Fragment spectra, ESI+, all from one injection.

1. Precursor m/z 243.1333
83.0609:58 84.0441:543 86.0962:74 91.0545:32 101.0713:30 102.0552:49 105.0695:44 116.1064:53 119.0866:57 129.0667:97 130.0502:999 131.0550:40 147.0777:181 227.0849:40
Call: Ion C11H19N2O4+, likely [M+H]+ of C11H18N2O4; structure open. Likely class: Carboxylic acids and derivatives. RT 151 s.
Peaks:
  83.0609: C4H7N2+
  84.0441: C4H6NO+
  86.0962: C5H12N+
  102.0552: C4H8NO2+
  105.0695: C8H9+
  116.1064: C6H14NO+
  119.0866: C9H11+
  129.0667: C5H9N2O2+
  130.0502: C5H8NO3+
  147.0777: C5H11N2O3+
Candidates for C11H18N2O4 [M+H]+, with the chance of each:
  0.19 5-amino-2-(hex-2-enoylamino)-5-oxopentanoic acid, CCCC=CC(=O)NC(CCC(N)=O)C(=O)O (in silico)
  0.81 other

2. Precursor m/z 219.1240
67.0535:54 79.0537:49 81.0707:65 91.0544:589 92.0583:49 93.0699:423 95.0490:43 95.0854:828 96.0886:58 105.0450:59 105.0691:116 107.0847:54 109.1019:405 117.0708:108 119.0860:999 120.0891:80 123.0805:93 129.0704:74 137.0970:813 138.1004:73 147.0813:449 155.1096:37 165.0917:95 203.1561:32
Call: Ion C10H19O5+, likely [M+H]+ of C10H18O5; structure open. RT 181 s.
Peaks:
  67.0535: C5H7+
  79.0537: C6H7+
  81.0707: C6H9+
  91.0544: C7H7+
  93.0699: C7H9+
  95.0490: C6H7O+
  95.0854: C7H11+
  109.1019: C8H13+
  117.0708: C9H9+
  119.0860: C9H11+
  123.0805: C8H11O+
  129.0704: C10H9+
  137.0970: C9H13O+
  147.0813: C10H11O+
  165.0917: C10H13O2+
Candidates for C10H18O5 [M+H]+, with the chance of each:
  0.07 5-Hydroxysebacate, O=C(O)CCCCC(O)CCCC(=O)O
  0.04 Hydroxysebacic acid, O=C(O)CCCCCCC(O)CC(=O)O
  0.89 other

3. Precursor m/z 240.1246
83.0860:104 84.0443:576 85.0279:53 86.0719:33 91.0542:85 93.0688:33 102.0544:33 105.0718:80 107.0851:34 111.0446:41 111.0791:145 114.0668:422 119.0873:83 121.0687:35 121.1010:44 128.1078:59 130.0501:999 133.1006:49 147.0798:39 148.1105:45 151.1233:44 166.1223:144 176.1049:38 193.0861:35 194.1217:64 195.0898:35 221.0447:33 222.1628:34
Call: The ion is C12H18NO4+. Likely class: Carboxylic acids and derivatives. RT 177 s.
Peaks:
  83.0860: C6H11+
  84.0443: C4H6NO+
  85.0279: C4H5O2+
  91.0542: C7H7+
  111.0446: C6H7O2+
  121.1010: C9H13+
  128.1078: C7H14NO+
  130.0501: C5H8NO3+
  166.1223: C10H16NO+
Candidates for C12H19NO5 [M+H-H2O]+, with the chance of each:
  0.33 2-[[(E)-hept-2-enoyl]amino]pentanedioic acid, CCCCC=CC(=O)NC(CCC(=O)O)C(=O)O
  0.67 other

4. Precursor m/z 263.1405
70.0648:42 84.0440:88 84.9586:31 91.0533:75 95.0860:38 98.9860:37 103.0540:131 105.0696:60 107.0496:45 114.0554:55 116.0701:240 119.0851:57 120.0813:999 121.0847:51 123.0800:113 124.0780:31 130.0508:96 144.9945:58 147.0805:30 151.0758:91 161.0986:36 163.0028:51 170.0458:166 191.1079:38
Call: Ion C14H19N2O3+, likely [M+H]+ of C14H18N2O3; structure open. Likely class: Carboxylic acids and derivatives. RT 151 s.
Peaks:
  70.0648: C4H8N+
  84.0440: C4H6NO+
  103.0540: C8H7+
  105.0696: C8H9+
  107.0496: C7H7O+
  114.0554: C5H8NO2+
  116.0701: C5H10NO2+
  119.0851: C9H11+
  120.0813: C8H10N+
  123.0800: C8H11O+
  130.0508: C5H8NO3+
  151.0758: C9H11O2+

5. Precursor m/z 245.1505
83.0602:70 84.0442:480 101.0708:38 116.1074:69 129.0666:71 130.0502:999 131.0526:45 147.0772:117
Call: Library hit: C(CCCC)C(=O)NC(CCC(N)=O)C(=O)O; C11H20N2O4; [M+H]+. RT 152 s.
Peaks:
  83.0602: C4H7N2+
  84.0442: C4H6NO+
  101.0708: C4H9N2O+
  116.1074: C6H14NO+ from *NC(=O)CCCCC
  129.0666: C5H9N2O2+
  130.0502: C5H8NO3+ from *C(CCC(N)=O)C(=O)O
  147.0772: C5H11N2O3+ from *NC(CCC(N)=O)C(=O)O

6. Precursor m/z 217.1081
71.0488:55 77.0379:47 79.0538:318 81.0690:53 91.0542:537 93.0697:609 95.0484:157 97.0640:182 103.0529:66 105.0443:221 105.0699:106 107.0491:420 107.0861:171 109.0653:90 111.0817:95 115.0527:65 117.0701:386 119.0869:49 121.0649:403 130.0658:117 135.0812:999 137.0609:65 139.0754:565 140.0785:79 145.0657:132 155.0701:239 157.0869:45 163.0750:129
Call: Ion C10H17O5+, likely [M+H]+ of C10H16O5; structure open. RT 169 s.
Peaks:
  71.0488: C4H7O+
  77.0379: C6H5+
  79.0538: C6H7+
  91.0542: C7H7+
  93.0697: C7H9+
  105.0699: C8H9+
  107.0491: C7H7O+
  107.0861: C8H11+
  109.0653: C7H9O+
  111.0817: C7H11O+
  117.0701: C9H9+
  121.0649: C8H9O+
  135.0812: C9H11O+
  137.0609: C8H9O2+
  139.0754: C8H11O2+
  145.0657: C10H9O+
  155.0701: C8H11O3+
  157.0869: C8H13O3+
  163.0750: C10H11O2+

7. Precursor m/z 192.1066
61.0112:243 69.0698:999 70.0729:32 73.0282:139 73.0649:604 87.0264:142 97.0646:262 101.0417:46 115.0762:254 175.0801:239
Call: The ion is C8H18NO2S+. RT 131 s.
Peaks:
  61.0112: C2H5S+
  69.0698: C5H9+
  73.0282: C3H5O2+
  73.0649: C4H9O+
  87.0264: C4H7S+
  97.0646: C6H9O+
  101.0417: C5H9S+
  115.0762: C6H11O2+
  175.0801: C8H15O2S+

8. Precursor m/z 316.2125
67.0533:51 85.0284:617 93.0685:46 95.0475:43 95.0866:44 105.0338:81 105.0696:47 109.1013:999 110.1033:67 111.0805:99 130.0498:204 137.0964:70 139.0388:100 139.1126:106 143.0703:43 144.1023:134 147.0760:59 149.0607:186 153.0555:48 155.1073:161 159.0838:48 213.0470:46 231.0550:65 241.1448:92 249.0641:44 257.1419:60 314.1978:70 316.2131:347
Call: Lipid: CAR 9:1;O (C16H29NO5, [M+H]+). Only the carbons, unsaturation and extra oxygens of the chain are known. RT 176 s.
Peaks:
  85.0284: C4H5O2+
  95.0866: C7H11+
  105.0338: C7H5O+
  105.0696: C8H9+
  109.1013: C8H13+
  111.0805: C7H11O+
  130.0498: C5H8NO3+
  137.0964: C9H13O+
  139.0388: C7H7O3+
  139.1126: C9H15O+
  143.0703: C7H11O3+
  144.1023: C7H14NO2+
  149.0607: C9H9O2+
  153.0555: C8H9O3+
  155.1073: C9H15O2+
  241.1448: C13H21O4+
  316.2131: C16H30NO5+ precursor

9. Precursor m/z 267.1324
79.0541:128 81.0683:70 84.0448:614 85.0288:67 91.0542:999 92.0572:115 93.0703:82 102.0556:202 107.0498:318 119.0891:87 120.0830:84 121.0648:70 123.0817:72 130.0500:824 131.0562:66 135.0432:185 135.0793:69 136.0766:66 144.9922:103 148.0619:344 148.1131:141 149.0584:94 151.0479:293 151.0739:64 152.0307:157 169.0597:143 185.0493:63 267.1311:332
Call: Ion C11H20N2NaO4+, likely [M+Na]+ of C11H20N2O4; structure open. Likely class: Carboxylic acids and derivatives. RT 154 s.
Peaks:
  79.0541: C6H7+
  84.0448: C4H6NO+
  85.0288: C4H5O2+
  91.0542: C7H7+
  93.0703: C7H9+
  102.0556: C4H8NO2+
  107.0498: C7H7O+
  121.0648: C8H9O+
  123.0817: C8H11O+
  130.0500: C5H8NO3+
  135.0793: C7H12NaO+
  136.0766: C8H10NO+
  148.0619: C5H10NO4+
  148.1131: C10H14N+
  149.0584: C7H10NaO2+
  151.0479: C5H8N2NaO2+
  151.0739: C7H12NaO2+
  169.0597: C5H10N2NaO3+
  267.1311: C11H20N2NaO4+ precursor
Candidates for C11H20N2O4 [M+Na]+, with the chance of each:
  0.11 hexanoylglutamine, CCCCCC(=O)NC(CCC(N)=O)C(=O)O
  0.05 isocaproylglutamine, CC(C)CCC(=O)NC(CCC(N)=O)C(=O)O
  0.84 other

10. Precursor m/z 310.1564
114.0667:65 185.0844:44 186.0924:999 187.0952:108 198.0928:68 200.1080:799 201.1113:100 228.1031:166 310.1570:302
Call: Ion C18H20N3O2+, likely [M+H]+ of C18H19N3O2; structure open. Likely class: Indoles and derivatives. RT 161 s.
Peaks:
  114.0667: C4H8N3O+
  186.0924: C12H12NO+
  198.0928: C13H12NO+
  200.1080: C13H14NO+
  228.1031: C14H14NO2+
  310.1570: C18H20N3O2+ precursor
Candidates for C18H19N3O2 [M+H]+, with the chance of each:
  0.27 Cc1nccn1CC1CCc2c(c3cccc(O)c3n2C)C1=O
  0.13 Cc1nccn1CC1CCc2c(c3ccc(O)cc3n2C)C1=O
  0.10 Cc1nccn1CC1CCc2c(c3cc(O)ccc3n2C)C1=O
  0.50 other

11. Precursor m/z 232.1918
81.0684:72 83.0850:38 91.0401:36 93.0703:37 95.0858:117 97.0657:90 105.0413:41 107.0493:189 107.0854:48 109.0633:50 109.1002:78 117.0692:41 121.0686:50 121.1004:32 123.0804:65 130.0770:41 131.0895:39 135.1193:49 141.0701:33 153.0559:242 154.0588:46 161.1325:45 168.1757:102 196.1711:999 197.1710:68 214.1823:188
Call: The ion is C12H26NO3+. RT 188 s.
Peaks:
  95.0858: C7H11+
  97.0657: C6H9O+
  107.0493: C7H7O+
  107.0854: C8H11+
  123.0804: C8H11O+
  161.1325: C12H17+
  168.1757: C11H22N+
  196.1711: C12H22NO+

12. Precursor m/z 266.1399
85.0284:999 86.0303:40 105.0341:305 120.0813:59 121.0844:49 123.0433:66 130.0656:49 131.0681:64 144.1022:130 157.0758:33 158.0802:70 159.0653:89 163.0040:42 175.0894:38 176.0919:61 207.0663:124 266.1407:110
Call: The ion is C14H20NO4+. Likely class: Benzene and substituted derivatives. RT 142 s.
Peaks:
  85.0284: C4H5O2+
  105.0341: C7H5O+
  120.0813: C8H10N+
  130.0656: C9H8N+
  144.1022: C7H14NO2+
  159.0653: C7H11O4+
  176.0919: C7H14NO4+
  207.0663: C11H11O4+
  266.1407: C14H20NO4+ precursor
Candidates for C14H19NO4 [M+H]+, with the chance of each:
  0.30 Benzoyl-carnitine, C[N+](C)(C)CC(CC(=O)[O-])OC(=O)c1ccccc1
  0.70 other

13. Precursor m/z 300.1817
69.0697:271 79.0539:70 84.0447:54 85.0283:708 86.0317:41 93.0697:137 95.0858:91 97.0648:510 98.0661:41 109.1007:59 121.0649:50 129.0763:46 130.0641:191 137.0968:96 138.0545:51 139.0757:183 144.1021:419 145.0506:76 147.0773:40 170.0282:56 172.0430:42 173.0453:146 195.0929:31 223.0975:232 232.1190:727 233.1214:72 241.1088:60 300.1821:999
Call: Fragments are those of a acylcarnitine. Mass fits CAR 8:2;O, C15H25NO5, as [M+H]+. RT 149 s.
Peaks:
  69.0697: C5H9+
  79.0539: C6H7+
  84.0447: C4H6NO+
  85.0283: C4H5O2+
  93.0697: C7H9+
  95.0858: C7H11+
  97.0648: C6H9O+
  109.1007: C8H13+
  121.0649: C8H9O+
  137.0968: C9H13O+
  138.0545: C7H8NO2+
  139.0757: C8H11O2+
  144.1021: C7H14NO2+
  145.0506: C6H9O4+
  173.0453: C7H9O5+
  223.0975: C12H15O4+
  232.1190: C10H18NO5+
  241.1088: C12H17O5+
  300.1821: C15H26NO5+ precursor

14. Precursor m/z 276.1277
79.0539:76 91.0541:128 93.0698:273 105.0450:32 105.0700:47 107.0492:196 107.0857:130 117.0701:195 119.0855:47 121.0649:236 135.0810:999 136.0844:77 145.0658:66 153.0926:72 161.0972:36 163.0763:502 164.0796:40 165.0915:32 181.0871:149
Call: Best ion formula, uncertain: C12H22NO4S+. RT 167 s.
Peaks:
  79.0539: C6H7+
  91.0541: C7H7+
  93.0698: C7H9+
  105.0700: C8H9+
  107.0492: C7H7O+
  107.0857: C8H11+
  117.0701: C9H9+
  119.0855: C9H11+
  121.0649: C8H9O+
  135.0810: C9H11O+
  145.0658: C10H9O+
  163.0763: C10H11O2+
  181.0871: C10H13O3+

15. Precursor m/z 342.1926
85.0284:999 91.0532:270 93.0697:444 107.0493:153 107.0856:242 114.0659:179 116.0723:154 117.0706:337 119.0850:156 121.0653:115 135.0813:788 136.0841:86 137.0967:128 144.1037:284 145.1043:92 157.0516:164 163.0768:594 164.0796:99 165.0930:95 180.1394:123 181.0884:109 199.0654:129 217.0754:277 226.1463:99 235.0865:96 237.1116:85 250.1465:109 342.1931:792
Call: Fragments are those of a acylcarnitine. Mass fits CAR 10:3;O2, C17H27NO6, as [M+H]+. RT 185 s.
Peaks:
  85.0284: C4H5O2+
  93.0697: C7H9+
  107.0493: C7H7O+
  107.0856: C8H11+
  117.0706: C9H9+
  119.0850: C9H11+
  121.0653: C8H9O+
  135.0813: C9H11O+
  137.0967: C9H13O+
  163.0768: C10H11O2+
  180.1394: C11H18NO+
  181.0884: C13H11N+•
  342.1931: C17H28NO6+ precursor

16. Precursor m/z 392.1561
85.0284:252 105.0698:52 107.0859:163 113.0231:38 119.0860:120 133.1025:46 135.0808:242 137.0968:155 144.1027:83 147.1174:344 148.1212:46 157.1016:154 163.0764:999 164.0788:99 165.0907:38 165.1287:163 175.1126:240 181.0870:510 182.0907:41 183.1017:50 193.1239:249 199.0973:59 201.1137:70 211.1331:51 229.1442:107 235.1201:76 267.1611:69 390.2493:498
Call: Ion C16H26NO10+, likely [M+NH4]+ of C16H22O10; structure open. RT 191 s.
Peaks:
  85.0284: C4H5O2+
  105.0698: C8H9+
  107.0859: C8H11+
  119.0860: C9H11+
  133.1025: C10H13+
  135.0808: C9H11O+
  137.0968: C9H13O+
  147.1174: C11H15+
  157.1016: C12H13+
  163.0764: C10H11O2+
  165.1287: C11H17O+
  175.1126: C12H15O+
  181.0870: C10H13O3+
  183.1017: C10H15O3+
  193.1239: C12H17O2+
  199.0973: C10H15O4+
  201.1137: C10H17O4+
  211.1331: C12H19O3+
  229.1442: C12H21O4+
  267.1611: C15H23O4+

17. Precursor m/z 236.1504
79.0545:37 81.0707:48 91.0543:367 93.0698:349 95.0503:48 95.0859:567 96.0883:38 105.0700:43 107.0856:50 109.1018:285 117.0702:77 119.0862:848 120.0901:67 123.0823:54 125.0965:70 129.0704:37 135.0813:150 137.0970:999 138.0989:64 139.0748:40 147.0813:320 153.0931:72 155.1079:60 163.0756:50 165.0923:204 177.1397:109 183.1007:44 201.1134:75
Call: Ion C10H22NO5+, likely [M+NH4]+ of C10H18O5; structure open. Likely class: Hydroxy acids and derivatives. RT 184 s.
Peaks:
  81.0707: C6H9+
  91.0543: C7H7+
  93.0698: C7H9+
  95.0503: C6H7O+
  95.0859: C7H11+
  105.0700: C8H9+
  107.0856: C8H11+
  109.1018: C8H13+
  117.0702: C9H9+
  119.0862: C9H11+
  125.0965: C8H13O+
  135.0813: C9H11O+
  137.0970: C9H13O+
  147.0813: C10H11O+
  155.1079: C9H15O2+
  165.0923: C10H13O2+
  201.1134: C10H17O4+
Candidates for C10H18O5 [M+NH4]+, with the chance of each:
  0.20 Hydroxysebacic acid, O=C(O)CCCCCCC(O)CC(=O)O
  0.04 4-hydroxydecanedioic acid, O=C(O)CCCCCC(O)CCC(=O)O
  0.76 other

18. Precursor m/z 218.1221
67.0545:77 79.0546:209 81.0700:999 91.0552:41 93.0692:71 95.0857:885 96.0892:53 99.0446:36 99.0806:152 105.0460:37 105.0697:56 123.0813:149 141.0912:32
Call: The ion is C10H20NO2S+. RT 191 s.
Peaks:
  67.0545: C5H7+
  79.0546: C6H7+
  81.0700: C6H9+
  91.0552: C7H7+
  95.0857: C7H11+
  99.0806: C6H11O+
  105.0697: C8H9+
  123.0813: C8H11O+

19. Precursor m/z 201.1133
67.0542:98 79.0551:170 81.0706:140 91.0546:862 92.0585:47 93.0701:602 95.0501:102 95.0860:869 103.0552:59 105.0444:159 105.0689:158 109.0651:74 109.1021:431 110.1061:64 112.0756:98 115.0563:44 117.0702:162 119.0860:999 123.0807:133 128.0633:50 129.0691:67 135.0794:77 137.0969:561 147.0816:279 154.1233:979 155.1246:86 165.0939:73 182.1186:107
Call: The ion is C10H17O4+. May be an in-source fragment. RT 181 s.
Peaks:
  67.0542: C5H7+
  79.0551: C6H7+
  81.0706: C6H9+
  91.0546: C7H7+
  93.0701: C7H9+
  95.0501: C6H7O+
  95.0860: C7H11+
  103.0552: C8H7+
  109.0651: C7H9O+
  109.1021: C8H13+
  117.0702: C9H9+
  119.0860: C9H11+
  123.0807: C8H11O+
  137.0969: C9H13O+
  147.0816: C10H11O+

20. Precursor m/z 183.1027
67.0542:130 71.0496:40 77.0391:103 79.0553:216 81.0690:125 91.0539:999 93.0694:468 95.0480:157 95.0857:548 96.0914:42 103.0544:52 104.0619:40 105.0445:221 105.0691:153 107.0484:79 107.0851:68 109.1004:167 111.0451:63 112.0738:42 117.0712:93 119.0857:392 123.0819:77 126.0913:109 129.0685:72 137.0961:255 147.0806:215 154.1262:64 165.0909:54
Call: The ion is C10H15O3+. May be an in-source fragment. RT 182 s.
Peaks:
  67.0542: C5H7+
  71.0496: C4H7O+
  77.0391: C6H5+
  79.0553: C6H7+
  91.0539: C7H7+
  93.0694: C7H9+
  95.0857: C7H11+
  103.0544: C8H7+
  107.0851: C8H11+
  111.0451: C6H7O2+
  117.0712: C9H9+
  119.0857: C9H11+
  137.0961: C9H13O+
  147.0806: C10H11O+
  165.0909: C10H13O2+

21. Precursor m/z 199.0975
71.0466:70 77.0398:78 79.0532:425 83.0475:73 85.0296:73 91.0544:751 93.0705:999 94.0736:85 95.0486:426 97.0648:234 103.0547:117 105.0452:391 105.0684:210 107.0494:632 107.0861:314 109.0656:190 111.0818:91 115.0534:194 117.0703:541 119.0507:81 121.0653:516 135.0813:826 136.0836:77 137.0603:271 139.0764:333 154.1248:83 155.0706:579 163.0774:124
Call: Level 3: related to the [M+H]+ ion of 12-hydroxyjasmonic acid, O=C(O)CC1CCC(=O)C1CC=CCCO, with -C2H4 (-28.0313 Da). Likely C10H14O4, observed as [M+H]+. Treat the relationship as a lead only. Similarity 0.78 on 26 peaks. RT 169 s.
Peaks:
  77.0398: C6H5+
  91.0544: C7H7+
  93.0705: C7H9+
  95.0486: C6H7O+
  97.0648: C6H9O+
  103.0547: C8H7+
  107.0494: C7H7O+
  107.0861: C8H11+
  109.0656: C7H9O+
  117.0703: C9H9+
  121.0653: C8H9O+
  135.0813: C9H11O+
  137.0603: C8H9O2+
  139.0764: C8H11O2+
  155.0706: C8H11O3+

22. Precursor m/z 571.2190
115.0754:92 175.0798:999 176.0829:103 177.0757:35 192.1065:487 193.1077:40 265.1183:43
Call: Unknown. RT 135 s.

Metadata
Species: Homo sapiens
Acquired on: impact
Material: Urine
Clinical group: type 1 diabetes
Method: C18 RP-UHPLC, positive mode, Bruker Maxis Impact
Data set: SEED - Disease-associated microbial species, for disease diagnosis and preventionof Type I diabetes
